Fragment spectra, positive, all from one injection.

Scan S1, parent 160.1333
58.066|4% [C3H8N+], 72.045|19% [C3H6NO+ loss of C5H12O],
84.081|100% [C5H10N+ loss of C3H8O2], 98.985|4%,
133.076|3%, 142.098|4%,
142.123|94% [C8H16NO+ loss of H2O], 143.082|4%,
143.126|5%, 160.134|2% [C8H18NO2+ precursor]
Best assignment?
Composition C8H18NO2+; not identified further. (p = 1.00). It comes off at 487 s.

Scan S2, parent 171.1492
55.055|5% [C4H7+], 70.066|6% [C4H8N+],
72.045|51% [C3H6NO+ loss of C6H13N], 83.086|13% [C6H11+ loss of C3H8N2O],
89.072|72% [C3H9N2O+ loss of C6H10], 110.097|2%,
111.092|10% [C6H11N2+ loss of C3H8O], 112.113|5% [C7H14N+ loss of C2H5NO],
148.977|2%, 171.149|100% [C9H19N2O+ precursor]
Which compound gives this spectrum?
C9H19N2O+; most likely C9H18N2O as [M+H]+. No structure assigned. (p = 0.92). It comes off at 471 s.
Ranked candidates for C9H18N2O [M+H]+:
- 28% 3-Cyclohexyl-1,1-dimethylurea, CN(C)C(=O)NC1CCCCC1
- 72% none of these

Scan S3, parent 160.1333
58.066|6% [C3H8N+], 72.045|21% [C3H6NO+ loss of C5H12O],
72.081|3%, 84.081|100% [C5H10N+ loss of C3H8O2],
98.985|5%, 117.964|3%,
142.123|95% [C8H16NO+ loss of H2O], 160.133|3% [C8H18NO2+ precursor]
Identity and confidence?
Composition C8H18NO2+; not identified further. (p = 1.00). It comes off at 478 s.

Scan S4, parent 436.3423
57.071|13% [C4H9+], 71.086|21% [C5H11+],
73.029|3%, 85.102|3%,
92.022|3%, 149.023|100% [C8H5O3+],
167.034|20% [C8H7O4+], 279.158|7%,
376.260|3%, 394.348|3%
Annotation?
C26H46NO4+; most likely C26H42O4 as [M+NH4]+. No structure assigned. Class: Benzene and substituted derivatives. (p = 0.90). It comes off at 472 s.
Ranked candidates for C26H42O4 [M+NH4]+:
- 11% Dinonyl phthalate, CCCCCCCCCOC(=O)c1ccccc1C(=O)OCCCCCCCCC
- 5% Octyl decyl phthalate, CCCCCCCCCCOC(=O)c1ccccc1C(=O)OCCCCCCCC
- 4% 1-O-heptyl 2-O-undecyl benzene-1,2-dicarboxylate, CCCCCCCCCCCOC(=O)c1ccccc1C(=O)OCCCCCCC
- 3% bis(2-ethylheptyl) benzene-1,2-dicarboxylate, CCCCCC(CC)COC(=O)c1ccccc1C(=O)OCC(CC)CCCCC
- 77% none of these

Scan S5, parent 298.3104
55.055|3% [C4H7+], 57.071|8% [C4H9+],
71.086|4% [C5H11+], 88.076|12% [C4H10NO+],
92.020|5%, 102.092|4% [C5H12NO+],
227.224|3%, 279.233|3%,
298.311|100% [C19H40NO+ precursor]
Identity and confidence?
C19H40NO+; most likely C19H39NO as [M+H]+. No structure assigned. (p = 0.94). It comes off at 461 s.
Ranked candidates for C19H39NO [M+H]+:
- 27% nonadecanamide, CCCCCCCCCCCCCCCCCCC(N)=O
- 73% none of these

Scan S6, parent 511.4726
57.071|69% [C4H9+], 71.086|100% [C5H11+],
85.102|60% [C6H13+], 101.060|33% [C5H9O2+],
111.044|45% [C6H7O2+], 129.055|46% [C6H9O3+],
147.065|23% [C6H11O4+], 311.257|23%,
469.330|68%, 470.332|62%
Best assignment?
Composition C32H63O4+; not identified further. Class: Fatty Acyls. (p = 0.99). It comes off at 467 s.

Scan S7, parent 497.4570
57.071|82% [C4H9+], 71.086|100% [C5H11+],
85.102|63% [C6H13+], 92.023|18%,
101.060|40% [C5H9O2+], 111.044|30% [C6H7O2+],
129.055|50% [C6H9O3+], 147.065|27% [C6H11O4+],
184.074|21%, 311.258|19%
Which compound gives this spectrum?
Composition C31H61O4+; not identified further. Class: Fatty Acyls. (p = 0.99). It comes off at 469 s.

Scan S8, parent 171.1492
55.055|3% [C4H7+], 70.066|6% [C4H8N+],
72.045|50% [C3H6NO+ loss of C6H13N], 83.086|13% [C6H11+ loss of C3H8N2O],
89.072|72% [C3H9N2O+ loss of C6H10], 110.097|3% [C7H12N+ loss of C2H7NO],
111.092|11% [C6H11N2+ loss of C3H8O], 112.112|3% [C7H14N+ loss of C2H5NO],
148.977|3%, 171.149|100% [C9H19N2O+ precursor]
Annotation?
C9H19N2O+; most likely C9H18N2O as [M+H]+. No structure assigned. (p = 0.92). It comes off at 481 s.
Ranked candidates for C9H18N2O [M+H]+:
- 28% 3-Cyclohexyl-1,1-dimethylurea, CN(C)C(=O)NC1CCCCC1
- 72% none of these

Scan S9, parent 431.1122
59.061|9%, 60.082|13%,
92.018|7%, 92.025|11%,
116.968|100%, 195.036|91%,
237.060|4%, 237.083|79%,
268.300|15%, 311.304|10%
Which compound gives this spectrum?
Not annotated. It comes off at 485 s.

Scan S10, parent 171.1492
55.055|3% [C4H7+], 70.066|7% [C4H8N+],
72.045|53% [C3H6NO+ loss of C6H13N], 83.086|15% [C6H11+ loss of C3H8N2O],
84.081|2%, 89.072|77% [C3H9N2O+ loss of C6H10],
111.092|11% [C6H11N2+ loss of C3H8O], 112.112|4% [C7H14N+ loss of C2H5NO],
148.977|3%, 171.149|100% [C9H19N2O+ precursor]
Which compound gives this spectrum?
C9H19N2O+; most likely C9H18N2O as [M+H]+. No structure assigned. (p = 0.92). It comes off at 462 s.
Ranked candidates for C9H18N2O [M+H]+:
- 28% 3-Cyclohexyl-1,1-dimethylurea, CN(C)C(=O)NC1CCCCC1
- 72% none of these

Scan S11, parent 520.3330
60.082|10%, 74.097|28%,
89.060|100% [C4H9O2+], 92.020|19%,
133.086|49% [C6H13O3+], 177.112|21% [C8H17O4+],
195.036|11%, 210.186|10% [C13H24NO+],
503.304|63%, 520.333|27% [C22H50NO12+ precursor]
Best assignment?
Composition C22H50NO12+; not identified further. Class: Organooxygen compounds. (p = 0.95). It comes off at 480 s.

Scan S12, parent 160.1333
58.066|7% [C3H8N+], 72.045|17% [C3H6NO+ loss of C5H12O],
72.081|4%, 84.081|84% [C5H10N+ loss of C3H8O2],
92.023|3%, 142.098|4%,
142.123|100% [C8H16NO+ loss of H2O], 143.081|4%,
143.126|5%, 160.133|4% [C8H18NO2+ precursor]
Which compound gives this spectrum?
Composition C8H18NO2+; not identified further. (p = 1.00). It comes off at 458 s.

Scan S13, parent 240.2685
55.055|4% [C4H7+], 57.071|8% [C4H9+],
69.071|19% [C5H9+], 83.086|16% [C6H11+],
90.977|8%, 97.102|10% [C7H13+],
98.976|16%, 104.993|4%,
116.986|5%, 240.268|100% [C16H34N+ precursor]
What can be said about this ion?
Composition C16H34N+; not identified further. (p = 1.00). It comes off at 465 s.

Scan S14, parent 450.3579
57.071|4%, 59.061|20%,
60.082|100%, 71.086|8% [C5H11+],
85.102|4% [C6H13+], 149.023|25% [C8H5O3+],
150.027|4%, 167.034|3%
Best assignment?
Composition C27H48NO4+; not identified further. This ion alone may not settle the call. (p = 0.94). It comes off at 473 s.

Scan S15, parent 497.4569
57.071|78% [C4H9+], 71.086|100% [C5H11+],
85.102|82% [C6H13+], 101.060|45% [C5H9O2+],
111.044|44% [C6H7O2+], 129.055|46% [C6H9O3+],
147.065|36% [C6H11O4+], 184.073|24%,
311.258|22% [C19H35O3+], 456.317|19%
What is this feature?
Composition C31H61O4+; not identified further. Class: Fatty Acyls. (p = 0.99). It comes off at 489 s.

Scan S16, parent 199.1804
69.071|4%, 72.045|9% [C3H6NO+],
74.097|100% [C4H12N+], 83.086|4%,
92.020|4%, 98.097|32% [C6H12N+],
98.976|16%, 100.076|31% [C5H10NO+ loss of C6H13N],
116.986|10%, 199.180|46% [C11H23N2O+ precursor]
Identity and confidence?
C11H23N2O+; most likely C11H22N2O as [M+H]+. No structure assigned. (p = 0.97). It comes off at 476 s.
Ranked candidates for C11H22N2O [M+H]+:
- 14% 3-cyclohexyl-1,1-diethylurea, CCN(CC)C(=O)NC1CCCCC1
- 86% none of these

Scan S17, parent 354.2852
57.071|4% [C4H9+], 59.050|20% [C3H7O+],
87.045|12% [C4H7O2+], 89.060|3%,
101.096|4% [C6H13O+], 103.076|100% [C5H11O2+],
119.070|3%, 163.133|3%,
175.133|7% [C9H19O3+], 354.285|4% [C17H40NO6+ precursor]
Which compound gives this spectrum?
C17H40NO6+; most likely C17H36O6 as [M+NH4]+. No structure assigned. Class: Organooxygen compounds. (p = 0.94). It comes off at 473 s.
Ranked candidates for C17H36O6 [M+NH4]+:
- 42% CCCCOCCOCCOCOCCOCCOCCCC
- 58% none of these

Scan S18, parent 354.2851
57.071|5% [C4H9+], 59.050|21% [C3H7O+],
60.045|5%, 87.045|12% [C4H7O2+],
101.097|3%, 103.076|100% [C5H11O2+],
175.133|6% [C9H19O3+], 312.326|13%,
313.329|5%, 354.284|3% [C17H40NO6+ precursor]
Identity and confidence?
C17H40NO6+; most likely C17H36O6 as [M+NH4]+. No structure assigned. (p = 0.93). It comes off at 482 s.
Ranked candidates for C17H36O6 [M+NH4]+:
- 42% CCCCOCCOCCOCOCCOCCOCCCC
- 58% none of these

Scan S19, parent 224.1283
58.066|10% [C3H8N+], 60.081|8% [C3H10N+],
79.055|11% [C6H7+], 91.055|6% [C7H7+],
92.019|3%, 93.070|35% [C7H9+],
98.985|3%, 121.065|25% [C8H9O+],
165.055|41% [C9H9O3+ loss of C3H9N], 224.128|100% [C12H18NO3+ precursor]
What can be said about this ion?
Composition C12H18NO3+; not identified further. (p = 1.00). It comes off at 468 s.
Ranked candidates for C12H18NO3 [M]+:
- 10% tyrosine betaine, C[N+](C)(C)C(Cc1ccc(O)cc1)C(=O)O
- 5% C[N+](C)(C)CC(OC(=O)O)c1ccccc1 (in silico)
- 85% none of these

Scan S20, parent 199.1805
72.045|8% [C3H6NO+], 74.097|100% [C4H12N+],
83.086|6% [C6H11+], 92.021|6%,
98.097|27% [C6H12N+], 98.976|15%,
100.076|28% [C5H10NO+ loss of C6H13N], 116.986|10%,
134.996|6%, 199.180|43% [C11H23N2O+ precursor]
What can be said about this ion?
C11H23N2O+; most likely C11H22N2O as [M+H]+. No structure assigned. (p = 0.97). It comes off at 489 s.
Ranked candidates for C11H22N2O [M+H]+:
- 14% 3-cyclohexyl-1,1-diethylurea, CCN(CC)C(=O)NC1CCCCC1
- 86% none of these

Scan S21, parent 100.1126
55.055|21% [C4H7+ loss of C2H7N], 59.050|91%,
60.045|2%, 83.086|100% [C6H11+ loss of NH3],
84.089|4%, 100.113|30% [C6H14N+ precursor]
Best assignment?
Composition C6H14N+; not identified further. (p = 0.97). It comes off at 459 s.

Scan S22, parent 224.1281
58.066|11% [C3H8N+], 60.082|7% [C3H10N+],
79.055|11% [C6H7+], 91.055|5% [C7H7+],
93.070|38% [C7H9+], 98.984|3%,
116.968|2%, 121.065|20% [C8H9O+],
165.055|41% [C9H9O3+ loss of C3H9N], 224.128|100% [C12H18NO3+ precursor]
What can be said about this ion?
Composition C12H18NO3+; not identified further. (p = 1.00). It comes off at 458 s.
Ranked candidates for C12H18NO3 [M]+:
- 10% tyrosine betaine, C[N+](C)(C)C(Cc1ccc(O)cc1)C(=O)O
- 5% C[N+](C)(C)CC(OC(=O)O)c1ccccc1 (in silico)
- 85% none of these

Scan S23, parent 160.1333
72.045|21% [C3H6NO+ loss of C5H12O], 84.081|100% [C5H10N+ loss of C3H8O2],
85.085|4%, 92.019|4%,
98.985|6%, 133.076|4%,
142.098|4%, 142.123|97% [C8H16NO+ loss of H2O],
143.082|4%, 143.126|4%
Which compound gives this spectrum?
Composition C8H18NO2+; not identified further. (p = 1.00). It comes off at 469 s.

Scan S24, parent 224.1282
58.066|11% [C3H8N+], 60.081|6% [C3H10N+],
79.055|12% [C6H7+], 91.055|3% [C7H7+],
92.021|8%, 93.070|43% [C7H9+],
98.984|5%, 121.065|15% [C8H9O+],
165.055|41% [C9H9O3+ loss of C3H9N], 224.128|100% [C12H18NO3+ precursor]
Identity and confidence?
Composition C12H18NO3+; not identified further. (p = 1.00). It comes off at 488 s.
Ranked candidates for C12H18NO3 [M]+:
- 10% tyrosine betaine, C[N+](C)(C)C(Cc1ccc(O)cc1)C(=O)O
- 5% C[N+](C)(C)CC(OC(=O)O)c1ccccc1 (in silico)
- 85% none of these

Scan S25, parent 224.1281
58.066|11% [C3H8N+], 60.081|7% [C3H10N+],
79.055|13% [C6H7+], 91.055|7% [C7H7+],
93.070|40% [C7H9+], 98.984|7%,
119.049|3% [C8H7O+], 121.065|24% [C8H9O+],
165.054|41% [C9H9O3+ loss of C3H9N], 224.128|100% [C12H18NO3+ precursor]
Best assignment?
Composition C12H18NO3+; not identified further. (p = 1.00). It comes off at 478 s.
Ranked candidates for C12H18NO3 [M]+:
- 10% tyrosine betaine, C[N+](C)(C)C(Cc1ccc(O)cc1)C(=O)O
- 5% C[N+](C)(C)CC(OC(=O)O)c1ccccc1 (in silico)
- 85% none of these

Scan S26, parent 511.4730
57.071|86% [C4H9+], 71.086|100% [C5H11+],
85.102|64% [C6H13+], 101.060|37% [C5H9O2+],
111.044|44% [C6H7O2+], 129.055|47% [C6H9O3+],
147.066|31% [C6H11O4+], 311.257|22%,
469.327|81%, 470.332|70%
Best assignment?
Composition C32H63O4+; not identified further. (p = 0.99). It comes off at 457 s.

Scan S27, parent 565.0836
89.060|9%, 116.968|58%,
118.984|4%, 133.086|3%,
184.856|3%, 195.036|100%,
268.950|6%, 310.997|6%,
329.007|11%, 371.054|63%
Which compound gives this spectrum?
Not annotated. It comes off at 480 s.

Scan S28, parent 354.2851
59.050|22% [C3H7O+], 83.086|2%,
87.045|11% [C4H7O2+], 92.021|3%,
101.096|4%, 103.076|100% [C5H11O2+],
119.071|3%, 163.133|3%,
175.134|7% [C9H19O3+], 354.283|3% [C17H40NO6+ precursor]
Identity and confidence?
C17H40NO6+; most likely C17H36O6 as [M+NH4]+. No structure assigned. Class: Organooxygen compounds. (p = 0.95). It comes off at 463 s.
Ranked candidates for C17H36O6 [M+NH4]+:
- 42% CCCCOCCOCCOCOCCOCCOCCCC
- 58% none of these

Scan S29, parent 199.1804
72.045|7% [C3H6NO+], 74.097|100% [C4H12N+],
83.086|7% [C6H11+], 92.021|6%,
98.097|33% [C6H12N+], 98.976|17%,
99.100|7%, 100.076|35% [C5H10NO+ loss of C6H13N],
116.986|12%, 199.181|42% [C11H23N2O+ precursor]
Which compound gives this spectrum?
C11H23N2O+; most likely C11H22N2O as [M+H]+. No structure assigned. (p = 0.97). It comes off at 467 s.
Ranked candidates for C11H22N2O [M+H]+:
- 14% 3-cyclohexyl-1,1-diethylurea, CCN(CC)C(=O)NC1CCCCC1
- 86% none of these

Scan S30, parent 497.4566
57.071|92% [C4H9+], 71.086|100% [C5H11+],
85.102|81% [C6H13+], 101.060|44% [C5H9O2+],
111.044|42% [C6H7O2+], 129.055|58% [C6H9O3+],
147.065|27% [C6H11O4+], 184.073|29%,
297.242|20%, 311.258|21% [C19H35O3+]
Which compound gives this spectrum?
Composition C31H61O4+; not identified further. Class: Fatty Acyls. (p = 0.99). It comes off at 479 s.

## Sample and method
Organism or sample type: Homo sapiens
Acquired on: Q-Exactive MS
Study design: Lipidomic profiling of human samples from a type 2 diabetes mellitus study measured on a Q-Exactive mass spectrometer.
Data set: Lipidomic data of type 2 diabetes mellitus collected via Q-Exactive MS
